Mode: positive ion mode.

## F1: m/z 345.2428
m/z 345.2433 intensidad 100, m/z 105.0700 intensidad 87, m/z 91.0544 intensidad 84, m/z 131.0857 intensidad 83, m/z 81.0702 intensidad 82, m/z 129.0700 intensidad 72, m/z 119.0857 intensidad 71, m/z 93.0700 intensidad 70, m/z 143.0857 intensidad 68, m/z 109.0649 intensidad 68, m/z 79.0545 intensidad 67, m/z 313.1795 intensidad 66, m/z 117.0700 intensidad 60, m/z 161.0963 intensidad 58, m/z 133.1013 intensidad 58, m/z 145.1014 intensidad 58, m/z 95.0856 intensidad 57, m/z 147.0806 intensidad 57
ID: Ion formula C22H33O3+; adduct and structure open. Eluted at 10.4 min.
Annotated peaks: 345.2433: C22H33O3+ (precursor); 161.0963: C11H13O+ (C11H20O2 lost); 147.0806: C10H11O+ (C12H22O2 lost); 145.1014: C11H13+; 143.0857: C11H11+; 133.1013: C10H13+; 131.0857: C10H11+; 129.0700: C10H9+; 119.0857: C9H11+; 117.0700: C9H9+; 109.0649: C7H9O+; 105.0700: C8H9+; 95.0856: C7H11+; 93.0700: C7H9+; 91.0544: C7H7+; 81.0702: C6H9+; 79.0545: C6H7+

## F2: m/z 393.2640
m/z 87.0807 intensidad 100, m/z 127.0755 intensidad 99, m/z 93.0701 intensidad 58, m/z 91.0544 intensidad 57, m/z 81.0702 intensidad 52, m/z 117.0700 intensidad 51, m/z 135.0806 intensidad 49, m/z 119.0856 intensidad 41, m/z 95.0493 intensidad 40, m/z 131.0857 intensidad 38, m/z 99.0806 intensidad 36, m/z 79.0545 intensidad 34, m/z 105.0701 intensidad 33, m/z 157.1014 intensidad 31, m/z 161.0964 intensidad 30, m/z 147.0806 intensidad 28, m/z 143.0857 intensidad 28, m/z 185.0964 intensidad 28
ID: Ion formula C23H37O5+; adduct and structure open. Eluted at 10.4 min.
Annotated peaks: 185.0964: C13H13O+; 161.0964: C11H13O+; 157.1014: C12H13+; 147.0806: C10H11O+; 143.0857: C11H11+; 135.0806: C9H11O+; 131.0857: C10H11+; 127.0755: C7H11O2+; 119.0856: C9H11+; 117.0700: C9H9+; 105.0701: C8H9+; 99.0806: C6H11O+; 95.0493: C6H7O+; 93.0701: C7H9+; 91.0544: C7H7+; 87.0807: C5H11O+; 81.0702: C6H9+; 79.0545: C6H7+

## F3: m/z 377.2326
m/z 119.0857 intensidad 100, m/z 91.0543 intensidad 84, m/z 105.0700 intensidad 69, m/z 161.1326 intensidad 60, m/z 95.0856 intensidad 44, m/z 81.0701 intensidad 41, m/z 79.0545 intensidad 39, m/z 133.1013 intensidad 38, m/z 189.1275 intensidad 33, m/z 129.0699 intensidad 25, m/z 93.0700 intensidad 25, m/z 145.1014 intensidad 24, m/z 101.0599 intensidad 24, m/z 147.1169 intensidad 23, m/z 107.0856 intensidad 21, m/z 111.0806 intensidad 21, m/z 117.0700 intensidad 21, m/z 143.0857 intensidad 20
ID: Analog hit: 7-hydroxy-1,4a-dimethyl-9-oxo-7-propan-2-yl-2,3,4,4b,5,6,10,10a-octahydrophenanthrene-1-carboxylic acid | CC(C)C1(O)C=C2C(=O)CC3C(C)(C(=O)O)CCCC3(C)C2CC1 | [M+H]+ | delta +42.0106 | +C2H2O. Likely C22H32O5, observed as [M+H]+. The scaffold is a hypothesis. Eluted at 10.4 min.
Annotated peaks: 189.1275: C13H17O+ (C9H16O4 lost); 147.1169: C11H15+; 145.1014: C11H13+; 143.0857: C11H11+; 133.1013: C10H13+; 129.0699: C10H9+; 119.0857: C9H11+; 117.0700: C9H9+; 111.0806: C7H11O+; 107.0856: C8H11+; 105.0700: C8H9+; 101.0599: C5H9O2+; 95.0856: C7H11+; 93.0700: C7H9+; 91.0543: C7H7+; 81.0701: C6H9+; 79.0545: C6H7+

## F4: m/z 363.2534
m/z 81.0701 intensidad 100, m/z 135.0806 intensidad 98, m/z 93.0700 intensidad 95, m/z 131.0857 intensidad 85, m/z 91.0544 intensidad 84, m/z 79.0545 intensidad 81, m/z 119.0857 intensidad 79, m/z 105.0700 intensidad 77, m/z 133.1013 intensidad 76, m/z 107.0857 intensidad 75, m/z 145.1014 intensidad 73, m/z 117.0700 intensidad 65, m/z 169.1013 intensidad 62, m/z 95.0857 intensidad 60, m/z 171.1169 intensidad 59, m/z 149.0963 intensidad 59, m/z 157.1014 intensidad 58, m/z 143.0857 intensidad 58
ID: Ion formula C22H35O4+; adduct and structure open. Eluted at 10.4 min.
Annotated peaks: 171.1169: C13H15+ (C9H20O4 lost); 169.1013: C13H13+ (C9H22O4 lost); 157.1014: C12H13+; 149.0963: C10H13O+; 145.1014: C11H13+; 143.0857: C11H11+; 135.0806: C9H11O+; 133.1013: C10H13+; 131.0857: C10H11+; 119.0857: C9H11+; 117.0700: C9H9+; 107.0857: C8H11+; 105.0700: C8H9+; 95.0857: C7H11+; 93.0700: C7H9+; 91.0544: C7H7+; 81.0701: C6H9+; 79.0545: C6H7+

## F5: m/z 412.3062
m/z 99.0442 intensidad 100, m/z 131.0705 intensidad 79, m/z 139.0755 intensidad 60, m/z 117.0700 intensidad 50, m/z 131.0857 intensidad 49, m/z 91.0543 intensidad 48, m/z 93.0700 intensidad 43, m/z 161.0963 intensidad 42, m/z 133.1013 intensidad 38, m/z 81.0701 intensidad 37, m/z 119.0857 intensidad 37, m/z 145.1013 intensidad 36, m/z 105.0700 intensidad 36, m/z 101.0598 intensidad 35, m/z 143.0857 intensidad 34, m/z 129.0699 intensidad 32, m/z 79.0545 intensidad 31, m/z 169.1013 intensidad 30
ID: Ion formula C23H42NO5+; adduct and structure open. Eluted at 10.4 min.
Annotated peaks: 169.1013: C13H13+; 161.0963: C11H13O+; 145.1013: C11H13+; 143.0857: C11H11+; 139.0755: C8H11O2+; 133.1013: C10H13+; 131.0857: C10H11+; 131.0705: C6H11O3+; 129.0699: C10H9+; 119.0857: C9H11+; 117.0700: C9H9+; 105.0700: C8H9+; 101.0598: C5H9O2+; 99.0442: C5H7O2+; 93.0700: C7H9+; 91.0543: C7H7+; 81.0701: C6H9+; 79.0545: C6H7+

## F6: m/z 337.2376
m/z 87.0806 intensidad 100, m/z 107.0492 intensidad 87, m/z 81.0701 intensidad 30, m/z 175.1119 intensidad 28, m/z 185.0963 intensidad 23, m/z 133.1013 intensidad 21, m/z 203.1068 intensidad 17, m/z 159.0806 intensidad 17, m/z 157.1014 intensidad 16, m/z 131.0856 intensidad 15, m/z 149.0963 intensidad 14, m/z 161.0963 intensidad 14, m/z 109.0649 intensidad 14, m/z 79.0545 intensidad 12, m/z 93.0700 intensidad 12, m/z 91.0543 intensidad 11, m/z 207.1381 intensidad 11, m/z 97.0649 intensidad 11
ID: Ion formula C20H33O4+; adduct and structure open. Eluted at 10.4 min.
Annotated peaks: 207.1381: C13H19O2+ (C7H14O2 lost); 185.0963: C13H13O+ (C7H20O3 lost); 175.1119: C12H15O+ (C8H18O3 lost); 161.0963: C11H13O+ (C9H20O3 lost); 159.0806: C11H11O+ (C9H22O3 lost); 157.1014: C12H13+ (C8H20O4 lost); 149.0963: C10H13O+ (C10H20O3 lost); 133.1013: C10H13+; 131.0856: C10H11+; 109.0649: C7H9O+; 107.0492: C7H7O+; 97.0649: C6H9O+; 93.0700: C7H9+; 91.0543: C7H7+; 87.0806: C5H11O+; 81.0701: C6H9+; 79.0545: C6H7+

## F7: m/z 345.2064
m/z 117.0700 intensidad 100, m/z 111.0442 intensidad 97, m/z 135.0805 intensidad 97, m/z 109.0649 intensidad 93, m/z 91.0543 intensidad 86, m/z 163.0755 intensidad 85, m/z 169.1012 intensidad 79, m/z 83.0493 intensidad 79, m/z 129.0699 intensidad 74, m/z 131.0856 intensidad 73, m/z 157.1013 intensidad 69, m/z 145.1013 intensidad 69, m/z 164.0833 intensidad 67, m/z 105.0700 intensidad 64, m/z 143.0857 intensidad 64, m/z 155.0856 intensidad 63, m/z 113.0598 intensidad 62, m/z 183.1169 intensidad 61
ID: Ion formula C21H29O4+; adduct and structure open. Possibly formed in the source. Eluted at 10.4 min.
Annotated peaks: 183.1169: C14H15+ (C7H14O4 lost); 169.1012: C13H13+ (C8H16O4 lost); 164.0833: C10H12O2+•; 163.0755: C10H11O2+ (C11H18O2 lost); 157.1013: C12H13+ (C9H16O4 lost); 155.0856: C12H11+ (C9H18O4 lost); 145.1013: C11H13+; 143.0857: C11H11+; 135.0805: C9H11O+; 131.0856: C10H11+; 129.0699: C10H9+; 117.0700: C9H9+; 113.0598: C6H9O2+; 111.0442: C6H7O2+; 109.0649: C7H9O+; 105.0700: C8H9+; 91.0543: C7H7+; 83.0493: C5H7O+

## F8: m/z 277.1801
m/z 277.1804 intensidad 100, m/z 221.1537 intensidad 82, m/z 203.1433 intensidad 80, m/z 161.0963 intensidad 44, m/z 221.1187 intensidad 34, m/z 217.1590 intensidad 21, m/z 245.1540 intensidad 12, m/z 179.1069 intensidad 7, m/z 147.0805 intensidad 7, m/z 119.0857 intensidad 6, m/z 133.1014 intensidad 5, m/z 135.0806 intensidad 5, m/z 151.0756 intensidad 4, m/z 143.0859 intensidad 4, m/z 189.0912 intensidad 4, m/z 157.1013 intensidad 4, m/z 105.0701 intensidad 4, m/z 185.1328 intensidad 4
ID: Ion formula C17H25O3+; adduct and structure open. Eluted at 10.5 min.
Annotated peaks: 277.1804: C17H25O3+ (precursor); 245.1540: C16H21O2+ (CH4O lost); 221.1537: C14H21O2+ (C3H4O lost); 217.1590: C15H21O+ (C2H4O2 lost); 203.1433: C14H19O+ (C3H6O2 lost); 189.0912: C12H13O2+ (C5H12O lost); 185.1328: C14H17+ (C3H8O3 lost); 179.1069: C11H15O2+ (C6H10O lost); 161.0963: C11H13O+ (C6H12O2 lost); 157.1013: C12H13+ (C5H12O3 lost); 151.0756: C9H11O2+ (C8H14O lost); 147.0805: C10H11O+ (C7H14O2 lost); 143.0859: C11H11+ (C6H14O3 lost); 135.0806: C9H11O+ (C8H14O2 lost); 133.1014: C10H13+ (C7H12O3 lost); 119.0857: C9H11+ (C8H14O3 lost); 105.0701: C8H9+ (C9H16O3 lost)

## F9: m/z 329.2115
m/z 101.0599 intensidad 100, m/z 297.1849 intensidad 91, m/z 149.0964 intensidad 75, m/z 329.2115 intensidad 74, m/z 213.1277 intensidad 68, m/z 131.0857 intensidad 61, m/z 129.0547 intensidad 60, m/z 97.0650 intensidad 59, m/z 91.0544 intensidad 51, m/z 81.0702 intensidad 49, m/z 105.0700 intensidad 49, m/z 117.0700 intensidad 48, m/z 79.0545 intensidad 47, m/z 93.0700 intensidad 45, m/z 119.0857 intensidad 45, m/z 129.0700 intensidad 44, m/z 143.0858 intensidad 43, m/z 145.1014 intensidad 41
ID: Ion formula C21H29O3+; adduct and structure open. Eluted at 10.5 min.
Annotated peaks: 329.2115: C21H29O3+ (precursor); 297.1849: C20H25O2+ (CH4O lost); 213.1277: C15H17O+ (C6H12O2 lost); 149.0964: C10H13O+ (C11H16O2 lost); 145.1014: C11H13+ (C10H16O3 lost); 143.0858: C11H11+ (C10H18O3 lost); 131.0857: C10H11+ (C11H18O3 lost); 129.0700: C10H9+; 129.0547: C6H9O3+; 119.0857: C9H11+; 117.0700: C9H9+; 105.0700: C8H9+; 101.0599: C5H9O2+; 97.0650: C6H9O+; 93.0700: C7H9+; 91.0544: C7H7+; 81.0702: C6H9+; 79.0545: C6H7+

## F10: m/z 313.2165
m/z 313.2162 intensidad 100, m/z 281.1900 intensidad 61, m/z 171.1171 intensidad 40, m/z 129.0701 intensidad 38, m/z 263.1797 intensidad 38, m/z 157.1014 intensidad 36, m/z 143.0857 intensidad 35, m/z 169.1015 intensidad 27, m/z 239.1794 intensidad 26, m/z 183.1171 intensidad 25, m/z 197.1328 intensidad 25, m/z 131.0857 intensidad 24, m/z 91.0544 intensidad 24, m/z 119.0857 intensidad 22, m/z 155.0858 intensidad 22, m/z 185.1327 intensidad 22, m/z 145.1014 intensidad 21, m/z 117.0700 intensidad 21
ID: Ion formula C21H29O2+; adduct and structure open. Eluted at 10.5 min.
Annotated peaks: 313.2162: C21H29O2+ (precursor); 281.1900: C20H25O+ (CH4O lost); 263.1797: C20H23+ (CH6O2 lost); 239.1794: C18H23+ (C3H6O2 lost); 197.1328: C15H17+ (C6H12O2 lost); 185.1327: C14H17+ (C7H12O2 lost); 183.1171: C14H15+ (C7H14O2 lost); 171.1171: C13H15+ (C8H14O2 lost); 169.1015: C13H13+ (C8H16O2 lost); 157.1014: C12H13+ (C9H16O2 lost); 155.0858: C12H11+ (C9H18O2 lost); 145.1014: C11H13+ (C10H16O2 lost); 143.0857: C11H11+ (C10H18O2 lost); 131.0857: C10H11+ (C11H18O2 lost); 129.0701: C10H9+ (C11H20O2 lost); 119.0857: C9H11+ (C12H18O2 lost); 117.0700: C9H9+ (C12H20O2 lost); 91.0544: C7H7+

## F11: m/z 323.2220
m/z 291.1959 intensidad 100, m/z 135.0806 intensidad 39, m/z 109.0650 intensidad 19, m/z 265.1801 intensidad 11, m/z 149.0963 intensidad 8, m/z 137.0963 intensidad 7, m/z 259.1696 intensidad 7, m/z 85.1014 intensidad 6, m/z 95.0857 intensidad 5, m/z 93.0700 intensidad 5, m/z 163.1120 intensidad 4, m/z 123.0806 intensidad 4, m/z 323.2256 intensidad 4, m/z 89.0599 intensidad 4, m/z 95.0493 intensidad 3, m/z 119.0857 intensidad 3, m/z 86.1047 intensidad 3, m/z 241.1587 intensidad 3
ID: C19H31O4+; most likely C19H30O4 as [M+H]+. No structure assigned. Eluted at 10.5 min.
Annotated peaks: 323.2256: C19H31O4+ (precursor); 291.1959: C18H27O3+ (CH4O lost); 265.1801: C16H25O3+ (C3H6O lost); 259.1696: C17H23O2+ (C2H8O2 lost); 163.1120: C11H15O+ (C8H16O3 lost); 149.0963: C10H13O+ (C9H18O3 lost); 137.0963: C9H13O+ (C10H18O3 lost); 135.0806: C9H11O+ (C10H20O3 lost); 123.0806: C8H11O+; 109.0650: C7H9O+; 95.0857: C7H11+; 93.0700: C7H9+; 85.1014: C6H13+

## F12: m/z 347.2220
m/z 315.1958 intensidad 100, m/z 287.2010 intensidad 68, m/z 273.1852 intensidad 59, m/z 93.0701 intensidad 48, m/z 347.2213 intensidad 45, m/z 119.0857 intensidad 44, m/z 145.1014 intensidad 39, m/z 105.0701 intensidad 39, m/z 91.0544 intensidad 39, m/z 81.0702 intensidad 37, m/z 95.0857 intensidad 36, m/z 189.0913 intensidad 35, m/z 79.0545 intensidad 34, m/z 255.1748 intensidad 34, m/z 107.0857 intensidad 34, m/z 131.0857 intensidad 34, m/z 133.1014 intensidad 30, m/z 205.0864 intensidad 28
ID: Ion formula C21H31O4+; adduct and structure open. Eluted at 10.5 min.
Annotated peaks: 347.2213: C21H31O4+ (precursor); 315.1958: C20H27O3+ (CH4O lost); 287.2010: C19H27O2+ (C2H4O2 lost); 273.1852: C18H25O2+ (C3H6O2 lost); 255.1748: C18H23O+ (C3H8O3 lost); 205.0864: C12H13O3+ (C9H18O lost); 189.0913: C12H13O2+ (C9H18O2 lost); 145.1014: C11H13+; 133.1014: C10H13+; 131.0857: C10H11+; 119.0857: C9H11+; 107.0857: C8H11+; 105.0701: C8H9+; 95.0857: C7H11+; 93.0701: C7H9+; 91.0544: C7H7+; 81.0702: C6H9+; 79.0545: C6H7+

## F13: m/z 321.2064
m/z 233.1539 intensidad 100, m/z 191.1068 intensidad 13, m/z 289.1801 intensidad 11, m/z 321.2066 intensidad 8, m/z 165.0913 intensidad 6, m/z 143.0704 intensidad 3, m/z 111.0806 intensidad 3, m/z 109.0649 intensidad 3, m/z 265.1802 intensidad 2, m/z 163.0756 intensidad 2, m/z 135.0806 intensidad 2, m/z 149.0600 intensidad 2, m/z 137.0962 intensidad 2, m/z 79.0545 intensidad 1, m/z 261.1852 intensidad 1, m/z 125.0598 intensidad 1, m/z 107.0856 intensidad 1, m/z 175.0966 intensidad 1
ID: Ion formula C19H29O4+; adduct and structure open. Eluted at 10.6 min.
Annotated peaks: 321.2066: C19H29O4+ (precursor); 289.1801: C18H25O3+ (CH4O lost); 233.1539: C15H21O2+ (C4H8O2 lost); 191.1068: C12H15O2+ (C7H14O2 lost); 165.0913: C10H13O2+ (C9H16O2 lost)

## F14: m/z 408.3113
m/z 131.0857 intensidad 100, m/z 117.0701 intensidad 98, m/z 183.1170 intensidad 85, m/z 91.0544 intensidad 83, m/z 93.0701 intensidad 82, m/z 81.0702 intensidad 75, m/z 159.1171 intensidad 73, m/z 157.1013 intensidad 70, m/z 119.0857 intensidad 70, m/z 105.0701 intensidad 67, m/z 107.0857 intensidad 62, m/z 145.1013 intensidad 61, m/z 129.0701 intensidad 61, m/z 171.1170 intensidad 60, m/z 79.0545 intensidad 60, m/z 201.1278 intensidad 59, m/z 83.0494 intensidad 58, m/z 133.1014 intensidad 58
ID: Ion formula C24H42NO4+; adduct and structure open. Eluted at 10.6 min.
Annotated peaks: 201.1278: C14H17O+; 183.1170: C14H15+; 171.1170: C13H15+; 159.1171: C12H15+; 157.1013: C12H13+; 145.1013: C11H13+; 133.1014: C10H13+; 131.0857: C10H11+; 129.0701: C10H9+; 119.0857: C9H11+; 117.0701: C9H9+; 107.0857: C8H11+; 105.0701: C8H9+; 93.0701: C7H9+; 91.0544: C7H7+; 83.0494: C5H7O+; 81.0702: C6H9+; 79.0545: C6H7+

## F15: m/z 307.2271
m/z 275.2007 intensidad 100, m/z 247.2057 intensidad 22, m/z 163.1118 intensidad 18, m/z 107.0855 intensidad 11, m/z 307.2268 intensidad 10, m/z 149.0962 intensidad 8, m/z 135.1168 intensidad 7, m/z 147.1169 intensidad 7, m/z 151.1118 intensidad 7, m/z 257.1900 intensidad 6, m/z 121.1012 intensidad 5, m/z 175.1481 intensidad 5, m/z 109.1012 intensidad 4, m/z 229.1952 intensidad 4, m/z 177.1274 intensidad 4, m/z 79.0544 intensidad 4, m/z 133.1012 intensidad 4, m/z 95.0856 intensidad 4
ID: C19H31O3+; most likely C19H30O3 as [M+H]+. No structure assigned. Eluted at 10.6 min.
Annotated peaks: 307.2268: C19H31O3+ (precursor); 275.2007: C18H27O2+ (CH4O lost); 257.1900: C18H25O+ (CH6O2 lost); 247.2057: C17H27O+ (C2H4O2 lost); 175.1481: C13H19+ (C6H12O3 lost); 163.1118: C11H15O+ (C8H16O2 lost); 151.1118: C10H15O+ (C9H16O2 lost); 149.0962: C10H13O+ (C9H18O2 lost); 147.1169: C11H15+ (C8H16O3 lost); 135.1168: C10H15+ (C9H16O3 lost); 121.1012: C9H13+ (C10H18O3 lost); 107.0855: C8H11+

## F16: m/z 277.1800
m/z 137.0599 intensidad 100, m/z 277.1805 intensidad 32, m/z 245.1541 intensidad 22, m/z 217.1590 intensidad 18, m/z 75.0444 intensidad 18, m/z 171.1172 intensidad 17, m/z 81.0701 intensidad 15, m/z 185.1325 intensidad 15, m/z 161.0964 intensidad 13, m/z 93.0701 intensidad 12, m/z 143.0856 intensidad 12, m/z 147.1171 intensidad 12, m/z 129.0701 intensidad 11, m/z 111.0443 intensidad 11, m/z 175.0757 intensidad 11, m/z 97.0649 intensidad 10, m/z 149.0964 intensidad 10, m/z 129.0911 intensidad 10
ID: Ion formula C17H25O3+; adduct and structure open. Eluted at 10.6 min.
Annotated peaks: 277.1805: C17H25O3+ (precursor); 245.1541: C16H21O2+ (CH4O lost); 217.1590: C15H21O+ (C2H4O2 lost); 185.1325: C14H17+ (C3H8O3 lost); 175.0757: C11H11O2+ (C6H14O lost); 171.1172: C13H15+ (C4H10O3 lost); 161.0964: C11H13O+ (C6H12O2 lost); 149.0964: C10H13O+ (C7H12O2 lost); 147.1171: C11H15+ (C6H10O3 lost); 143.0856: C11H11+ (C6H14O3 lost); 137.0599: C8H9O2+ (C9H16O lost); 129.0911: C7H13O2+ (C10H12O lost); 129.0701: C10H9+ (C7H16O3 lost); 111.0443: C6H7O2+ (C11H18O lost); 97.0649: C6H9O+ (C11H16O2 lost); 93.0701: C7H9+ (C10H16O3 lost); 81.0701: C6H9+ (C11H16O3 lost); 75.0444: C3H7O2+

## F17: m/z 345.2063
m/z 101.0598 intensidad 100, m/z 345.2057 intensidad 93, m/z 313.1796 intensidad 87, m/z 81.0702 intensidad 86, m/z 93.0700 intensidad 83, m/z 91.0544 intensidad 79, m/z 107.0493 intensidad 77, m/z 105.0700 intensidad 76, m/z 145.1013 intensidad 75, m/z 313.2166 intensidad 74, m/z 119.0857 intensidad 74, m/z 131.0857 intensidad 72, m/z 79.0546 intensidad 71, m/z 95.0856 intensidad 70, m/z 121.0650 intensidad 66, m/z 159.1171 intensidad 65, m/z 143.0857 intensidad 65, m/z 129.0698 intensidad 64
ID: Ion formula C21H29O4+; adduct and structure open. Eluted at 10.6 min.
Annotated peaks: 345.2057: C21H29O4+ (precursor); 313.1796: C20H25O3+ (CH4O lost); 159.1171: C12H15+ (C9H14O4 lost); 145.1013: C11H13+; 143.0857: C11H11+; 131.0857: C10H11+; 129.0698: C10H9+; 121.0650: C8H9O+; 119.0857: C9H11+; 107.0493: C7H7O+; 105.0700: C8H9+; 101.0598: C5H9O2+; 95.0856: C7H11+; 93.0700: C7H9+; 91.0544: C7H7+; 81.0702: C6H9+; 79.0546: C6H7+

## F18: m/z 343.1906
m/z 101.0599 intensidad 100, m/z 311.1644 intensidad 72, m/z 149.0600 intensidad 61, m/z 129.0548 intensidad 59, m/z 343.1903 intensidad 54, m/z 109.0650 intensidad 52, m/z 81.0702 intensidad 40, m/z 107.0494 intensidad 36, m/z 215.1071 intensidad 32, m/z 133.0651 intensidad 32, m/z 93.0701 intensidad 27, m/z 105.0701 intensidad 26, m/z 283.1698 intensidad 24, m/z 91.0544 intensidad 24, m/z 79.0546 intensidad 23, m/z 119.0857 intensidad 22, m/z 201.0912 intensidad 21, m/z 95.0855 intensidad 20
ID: Ion formula C21H27O4+; adduct and structure open. Eluted at 10.6 min.
Annotated peaks: 343.1903: C21H27O4+ (precursor); 311.1644: C20H23O3+ (CH4O lost); 283.1698: C19H23O2+ (C2H4O2 lost); 215.1071: C14H15O2+ (C7H12O2 lost); 201.0912: C13H13O2+ (C8H14O2 lost); 149.0600: C9H9O2+ (C12H18O2 lost); 133.0651: C9H9O+; 129.0548: C6H9O3+; 119.0857: C9H11+; 109.0650: C7H9O+; 107.0494: C7H7O+; 105.0701: C8H9+; 101.0599: C5H9O2+; 95.0855: C7H11+; 93.0701: C7H9+; 91.0544: C7H7+; 81.0702: C6H9+; 79.0546: C6H7+

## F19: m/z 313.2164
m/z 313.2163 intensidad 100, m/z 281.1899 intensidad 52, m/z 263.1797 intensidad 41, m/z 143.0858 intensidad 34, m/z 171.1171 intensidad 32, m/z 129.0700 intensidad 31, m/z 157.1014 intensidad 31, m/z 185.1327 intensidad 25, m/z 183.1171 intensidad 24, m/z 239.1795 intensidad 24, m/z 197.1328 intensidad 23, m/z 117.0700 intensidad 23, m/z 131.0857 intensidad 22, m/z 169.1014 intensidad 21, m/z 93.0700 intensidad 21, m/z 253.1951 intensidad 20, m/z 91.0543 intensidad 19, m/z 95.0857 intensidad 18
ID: Ion formula C21H29O2+; adduct and structure open. Eluted at 10.6 min.
Annotated peaks: 313.2163: C21H29O2+ (precursor); 281.1899: C20H25O+ (CH4O lost); 263.1797: C20H23+ (CH6O2 lost); 253.1951: C19H25+ (C2H4O2 lost); 239.1795: C18H23+ (C3H6O2 lost); 197.1328: C15H17+ (C6H12O2 lost); 185.1327: C14H17+ (C7H12O2 lost); 183.1171: C14H15+ (C7H14O2 lost); 171.1171: C13H15+ (C8H14O2 lost); 169.1014: C13H13+ (C8H16O2 lost); 157.1014: C12H13+ (C9H16O2 lost); 143.0858: C11H11+ (C10H18O2 lost); 131.0857: C10H11+ (C11H18O2 lost); 129.0700: C10H9+ (C11H20O2 lost); 117.0700: C9H9+ (C12H20O2 lost); 95.0857: C7H11+; 93.0700: C7H9+; 91.0543: C7H7+

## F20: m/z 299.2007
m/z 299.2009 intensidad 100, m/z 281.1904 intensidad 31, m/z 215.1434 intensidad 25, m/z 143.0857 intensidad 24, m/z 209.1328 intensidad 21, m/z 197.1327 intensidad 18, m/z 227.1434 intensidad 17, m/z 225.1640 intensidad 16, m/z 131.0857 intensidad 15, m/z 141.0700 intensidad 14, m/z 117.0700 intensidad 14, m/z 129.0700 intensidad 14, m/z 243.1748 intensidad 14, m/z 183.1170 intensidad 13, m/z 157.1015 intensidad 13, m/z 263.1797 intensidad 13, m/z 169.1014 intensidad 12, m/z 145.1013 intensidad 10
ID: Ion formula C20H27O2+; adduct and structure open. Eluted at 10.6 min.
Annotated peaks: 299.2009: C20H27O2+ (precursor); 281.1904: C20H25O+ (H2O lost); 263.1797: C20H23+ (2 H2O lost); 243.1748: C17H23O+ (C3H4O lost); 227.1434: C16H19O+ (C4H8O lost); 225.1640: C17H21+ (C3H6O2 lost); 215.1434: C15H19O+ (C5H8O lost); 209.1328: C16H17+ (C4H10O2 lost); 197.1327: C15H17+ (C5H10O2 lost); 183.1170: C14H15+ (C6H12O2 lost); 169.1014: C13H13+ (C7H14O2 lost); 157.1015: C12H13+ (C8H14O2 lost); 145.1013: C11H13+ (C9H14O2 lost); 143.0857: C11H11+ (C9H16O2 lost); 141.0700: C11H9+ (C9H18O2 lost); 131.0857: C10H11+ (C10H16O2 lost); 129.0700: C10H9+ (C10H18O2 lost); 117.0700: C9H9+ (C11H18O2 lost)

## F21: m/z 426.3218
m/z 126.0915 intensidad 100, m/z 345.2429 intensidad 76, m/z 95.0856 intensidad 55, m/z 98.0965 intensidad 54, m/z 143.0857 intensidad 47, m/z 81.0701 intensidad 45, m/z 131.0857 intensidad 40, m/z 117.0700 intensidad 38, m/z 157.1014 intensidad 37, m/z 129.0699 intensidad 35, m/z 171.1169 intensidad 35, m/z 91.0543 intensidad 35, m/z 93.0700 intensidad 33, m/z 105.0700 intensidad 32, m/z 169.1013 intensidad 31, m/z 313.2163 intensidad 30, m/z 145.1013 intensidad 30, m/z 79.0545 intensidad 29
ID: Ion formula C24H44NO5+; adduct and structure open. Eluted at 10.6 min.
Annotated peaks: 345.2429: C22H33O3+ (C2H11NO2 lost); 313.2163: C21H29O2+ (C3H15NO3 lost); 171.1169: C13H15+; 169.1013: C13H13+; 157.1014: C12H13+; 145.1013: C11H13+; 143.0857: C11H11+; 131.0857: C10H11+; 129.0699: C10H9+; 117.0700: C9H9+; 105.0700: C8H9+; 95.0856: C7H11+; 93.0700: C7H9+; 91.0543: C7H7+; 81.0701: C6H9+; 79.0545: C6H7+

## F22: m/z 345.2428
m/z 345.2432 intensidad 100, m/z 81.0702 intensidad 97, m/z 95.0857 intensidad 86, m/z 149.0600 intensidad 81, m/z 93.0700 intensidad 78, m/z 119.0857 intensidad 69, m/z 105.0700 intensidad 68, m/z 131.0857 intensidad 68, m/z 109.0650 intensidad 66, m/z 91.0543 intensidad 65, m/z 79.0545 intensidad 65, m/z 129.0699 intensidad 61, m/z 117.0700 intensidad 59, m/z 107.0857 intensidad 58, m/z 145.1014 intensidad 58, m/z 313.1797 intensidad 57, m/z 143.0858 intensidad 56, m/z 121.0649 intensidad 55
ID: Ion formula C22H33O3+; adduct and structure open. Eluted at 10.6 min.
Annotated peaks: 345.2432: C22H33O3+ (precursor); 149.0600: C9H9O2+ (C13H24O lost); 145.1014: C11H13+; 143.0858: C11H11+; 131.0857: C10H11+; 129.0699: C10H9+; 121.0649: C8H9O+; 119.0857: C9H11+; 117.0700: C9H9+; 109.0650: C7H9O+; 107.0857: C8H11+; 105.0700: C8H9+; 95.0857: C7H11+; 93.0700: C7H9+; 91.0543: C7H7+; 81.0702: C6H9+; 79.0545: C6H7+

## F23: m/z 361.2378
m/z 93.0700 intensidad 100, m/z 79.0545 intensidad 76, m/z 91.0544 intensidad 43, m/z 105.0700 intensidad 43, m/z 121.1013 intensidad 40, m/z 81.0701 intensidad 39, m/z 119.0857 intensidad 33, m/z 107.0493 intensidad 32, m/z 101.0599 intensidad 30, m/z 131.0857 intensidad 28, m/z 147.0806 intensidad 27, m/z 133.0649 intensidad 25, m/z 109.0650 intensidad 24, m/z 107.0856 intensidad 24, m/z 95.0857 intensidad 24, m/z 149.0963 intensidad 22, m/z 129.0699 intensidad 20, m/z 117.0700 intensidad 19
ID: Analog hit: 4-Androsten-11beta-ol-3,17-dione | CC12CC(O)C3C(CC=C4CC(=O)CCC43C)C1CCC2=O | [M+H]+ | delta +58.0419 | +C3H6O. Likely C22H32O4, observed as [M+H]+. Treat the relationship as a lead only. Eluted at 10.7 min.
Annotated peaks: 149.0963: C10H13O+; 147.0806: C10H11O+; 133.0649: C9H9O+; 131.0857: C10H11+; 129.0699: C10H9+; 121.1013: C9H13+; 119.0857: C9H11+; 117.0700: C9H9+; 109.0650: C7H9O+; 107.0856: C8H11+; 107.0493: C7H7O+; 105.0700: C8H9+; 95.0857: C7H11+; 93.0700: C7H9+; 91.0544: C7H7+; 81.0701: C6H9+; 79.0545: C6H7+

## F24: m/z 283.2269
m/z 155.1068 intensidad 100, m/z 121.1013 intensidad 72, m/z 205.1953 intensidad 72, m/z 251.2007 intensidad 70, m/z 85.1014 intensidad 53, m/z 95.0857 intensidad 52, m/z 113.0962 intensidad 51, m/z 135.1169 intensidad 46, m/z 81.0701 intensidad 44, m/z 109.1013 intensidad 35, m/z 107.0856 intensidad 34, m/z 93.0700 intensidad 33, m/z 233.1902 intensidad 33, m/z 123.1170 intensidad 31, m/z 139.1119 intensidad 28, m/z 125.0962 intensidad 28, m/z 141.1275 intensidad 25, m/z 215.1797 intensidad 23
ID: Ion formula C17H31O3+; adduct and structure open. Likely class: Fatty Acyls. Eluted at 10.7 min.
Annotated peaks: 251.2007: C16H27O2+ (CH4O lost); 233.1902: C16H25O+ (CH6O2 lost); 215.1797: C16H23+ (CH8O3 lost); 205.1953: C15H25+ (C2H6O3 lost); 155.1068: C9H15O2+ (C8H16O lost); 141.1275: C9H17O+ (C8H14O2 lost); 139.1119: C9H15O+ (C8H16O2 lost); 135.1169: C10H15+ (C7H16O3 lost); 125.0962: C8H13O+ (C9H18O2 lost); 123.1170: C9H15+ (C8H16O3 lost); 121.1013: C9H13+ (C8H18O3 lost); 113.0962: C7H13O+ (C10H18O2 lost); 109.1013: C8H13+ (C9H18O3 lost); 107.0856: C8H11+ (C9H20O3 lost); 95.0857: C7H11+ (C10H20O3 lost); 93.0700: C7H9+ (C10H22O3 lost); 85.1014: C6H13+ (C11H18O3 lost); 81.0701: C6H9+

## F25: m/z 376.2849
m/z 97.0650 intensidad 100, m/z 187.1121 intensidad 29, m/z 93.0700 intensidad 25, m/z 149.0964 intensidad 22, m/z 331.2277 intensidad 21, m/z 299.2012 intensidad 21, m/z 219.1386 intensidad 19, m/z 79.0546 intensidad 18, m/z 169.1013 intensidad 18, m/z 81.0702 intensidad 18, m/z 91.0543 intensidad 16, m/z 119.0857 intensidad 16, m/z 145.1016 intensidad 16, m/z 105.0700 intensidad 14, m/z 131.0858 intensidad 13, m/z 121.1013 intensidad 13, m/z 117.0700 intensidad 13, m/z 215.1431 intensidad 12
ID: Ion formula C23H38NO3+; adduct and structure open. Eluted at 10.7 min.
Annotated peaks: 331.2277: C21H31O3+ (C2H7N lost); 299.2012: C20H27O2+ (C3H11NO lost); 219.1386: C14H19O2+ (C9H19NO lost); 215.1431: C15H19O+ (C8H19NO2 lost); 187.1121: C13H15O+ (C10H23NO2 lost); 169.1013: C13H13+; 149.0964: C10H13O+; 145.1016: C11H13+; 131.0858: C10H11+; 121.1013: C9H13+; 119.0857: C9H11+; 117.0700: C9H9+; 105.0700: C8H9+; 97.0650: C6H9O+; 93.0700: C7H9+; 91.0543: C7H7+; 81.0702: C6H9+; 79.0546: C6H7+

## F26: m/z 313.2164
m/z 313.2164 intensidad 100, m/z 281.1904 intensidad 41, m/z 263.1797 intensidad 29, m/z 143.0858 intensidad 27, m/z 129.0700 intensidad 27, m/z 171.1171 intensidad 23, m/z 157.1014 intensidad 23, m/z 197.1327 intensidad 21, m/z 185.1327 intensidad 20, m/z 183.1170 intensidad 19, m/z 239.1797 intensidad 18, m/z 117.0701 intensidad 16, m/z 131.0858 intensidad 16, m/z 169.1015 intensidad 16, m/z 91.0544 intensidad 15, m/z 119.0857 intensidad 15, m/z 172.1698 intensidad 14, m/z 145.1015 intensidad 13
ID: Ion formula C21H29O2+; adduct and structure open. Eluted at 10.7 min.
Annotated peaks: 313.2164: C21H29O2+ (precursor); 281.1904: C20H25O+ (CH4O lost); 263.1797: C20H23+ (CH6O2 lost); 239.1797: C18H23+ (C3H6O2 lost); 197.1327: C15H17+ (C6H12O2 lost); 185.1327: C14H17+ (C7H12O2 lost); 183.1170: C14H15+ (C7H14O2 lost); 171.1171: C13H15+ (C8H14O2 lost); 169.1015: C13H13+ (C8H16O2 lost); 157.1014: C12H13+ (C9H16O2 lost); 145.1015: C11H13+ (C10H16O2 lost); 143.0858: C11H11+ (C10H18O2 lost); 131.0858: C10H11+ (C11H18O2 lost); 129.0700: C10H9+ (C11H20O2 lost); 119.0857: C9H11+ (C12H18O2 lost); 117.0701: C9H9+ (C12H20O2 lost); 91.0544: C7H7+

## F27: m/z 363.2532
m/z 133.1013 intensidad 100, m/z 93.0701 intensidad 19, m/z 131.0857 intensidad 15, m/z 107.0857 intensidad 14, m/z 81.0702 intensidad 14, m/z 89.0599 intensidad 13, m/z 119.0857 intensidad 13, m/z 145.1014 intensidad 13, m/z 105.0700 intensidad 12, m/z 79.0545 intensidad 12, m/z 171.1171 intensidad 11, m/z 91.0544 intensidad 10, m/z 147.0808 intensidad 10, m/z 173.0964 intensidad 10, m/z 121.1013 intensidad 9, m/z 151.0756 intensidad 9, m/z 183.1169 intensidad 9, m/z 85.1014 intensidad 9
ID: Ion formula C22H35O4+; adduct and structure open. Eluted at 10.7 min.
Annotated peaks: 183.1169: C14H15+ (C8H20O4 lost); 173.0964: C12H13O+ (C10H22O3 lost); 171.1171: C13H15+ (C9H20O4 lost); 151.0756: C9H11O2+; 147.0808: C10H11O+; 145.1014: C11H13+; 133.1013: C10H13+; 131.0857: C10H11+; 121.1013: C9H13+; 119.0857: C9H11+; 107.0857: C8H11+; 105.0700: C8H9+; 93.0701: C7H9+; 91.0544: C7H7+; 85.1014: C6H13+; 81.0702: C6H9+; 79.0545: C6H7+

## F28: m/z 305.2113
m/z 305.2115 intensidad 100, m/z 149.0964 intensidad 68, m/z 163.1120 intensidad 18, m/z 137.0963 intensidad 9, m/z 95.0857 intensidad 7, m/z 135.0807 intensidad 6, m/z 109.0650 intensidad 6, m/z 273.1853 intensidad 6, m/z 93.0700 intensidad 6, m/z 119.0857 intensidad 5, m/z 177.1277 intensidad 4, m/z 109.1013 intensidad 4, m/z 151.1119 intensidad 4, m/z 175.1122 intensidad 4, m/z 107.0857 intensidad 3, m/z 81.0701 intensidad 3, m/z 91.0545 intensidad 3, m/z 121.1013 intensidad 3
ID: Ion formula C19H29O3+; adduct and structure open. Eluted at 10.7 min.
Annotated peaks: 305.2115: C19H29O3+ (precursor); 273.1853: C18H25O2+ (CH4O lost); 177.1277: C12H17O+ (C7H12O2 lost); 175.1122: C12H15O+ (C7H14O2 lost); 163.1120: C11H15O+ (C8H14O2 lost); 151.1119: C10H15O+ (C9H14O2 lost); 149.0964: C10H13O+ (C9H16O2 lost); 137.0963: C9H13O+ (C10H16O2 lost); 135.0807: C9H11O+ (C10H18O2 lost); 119.0857: C9H11+ (C10H18O3 lost); 109.1013: C8H13+ (C11H16O3 lost); 109.0650: C7H9O+ (C12H20O2 lost); 107.0857: C8H11+ (C11H18O3 lost); 95.0857: C7H11+; 93.0700: C7H9+; 81.0701: C6H9+

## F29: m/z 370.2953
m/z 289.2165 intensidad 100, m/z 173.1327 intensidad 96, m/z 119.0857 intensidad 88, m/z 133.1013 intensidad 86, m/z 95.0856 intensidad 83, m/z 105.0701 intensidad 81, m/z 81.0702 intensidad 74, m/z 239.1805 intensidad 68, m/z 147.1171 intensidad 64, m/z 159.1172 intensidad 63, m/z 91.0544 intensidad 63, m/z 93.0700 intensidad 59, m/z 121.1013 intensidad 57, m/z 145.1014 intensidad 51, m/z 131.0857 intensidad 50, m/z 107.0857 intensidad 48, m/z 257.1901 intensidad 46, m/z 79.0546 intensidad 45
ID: C21H40NO4+; most likely C21H36O4 as [M+NH4]+. No structure assigned. Eluted at 10.8 min.
Annotated peaks: 289.2165: C19H29O2+ (C2H11NO2 lost); 257.1901: C18H25O+ (C3H15NO3 lost); 239.1805: C18H23+ (C3H17NO4 lost); 173.1327: C13H17+ (C8H23NO4 lost); 159.1172: C12H15+; 147.1171: C11H15+; 145.1014: C11H13+; 133.1013: C10H13+; 131.0857: C10H11+; 121.1013: C9H13+; 119.0857: C9H11+; 107.0857: C8H11+; 105.0701: C8H9+; 95.0856: C7H11+; 93.0700: C7H9+; 91.0544: C7H7+; 81.0702: C6H9+; 79.0546: C6H7+

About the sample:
Source given for the study: Ocean Environmental Samples
Instrument: Q Exactive
This injection: method: Q Exactive
Study: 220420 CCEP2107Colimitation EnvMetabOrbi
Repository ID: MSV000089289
